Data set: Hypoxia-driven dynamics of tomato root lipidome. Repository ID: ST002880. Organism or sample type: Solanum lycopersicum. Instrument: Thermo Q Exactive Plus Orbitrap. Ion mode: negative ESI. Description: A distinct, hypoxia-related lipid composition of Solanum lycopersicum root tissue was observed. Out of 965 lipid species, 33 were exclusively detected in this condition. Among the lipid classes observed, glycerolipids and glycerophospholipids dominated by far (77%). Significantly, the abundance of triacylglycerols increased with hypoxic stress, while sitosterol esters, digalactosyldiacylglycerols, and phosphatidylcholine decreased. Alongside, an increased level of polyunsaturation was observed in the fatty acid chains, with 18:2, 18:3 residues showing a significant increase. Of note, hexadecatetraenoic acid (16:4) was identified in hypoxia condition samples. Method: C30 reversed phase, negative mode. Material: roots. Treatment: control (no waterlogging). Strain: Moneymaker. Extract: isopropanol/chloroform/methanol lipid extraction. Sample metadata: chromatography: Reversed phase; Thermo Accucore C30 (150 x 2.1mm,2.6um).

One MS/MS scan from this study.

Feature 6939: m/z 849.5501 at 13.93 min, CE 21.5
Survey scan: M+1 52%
71.046 / 33
79.910 / 8
139.896 / 7
152.995 / 8
223.001 / 9 C6H8O7P-
224.178 / 9
241.012 / 43 C6H10O8P-
255.232 / 13 C16H31O2-
281.248 / 11 C18H33O2-
296.985 / 8
390.109 / 8 C16H23O9P-•
391.227 / 23 C26H31O3-
405.242 / 17 C20H38O6P-
553.279 / 25 C25H46O11P-
567.297 / 13
577.836 / 11
597.791 / 9
849.550 / 999 precursor
Annotation: Likely formula C44H83O13P ([M-H]-, ion C44H82O13P-). Likely class: Glycerophospholipids.
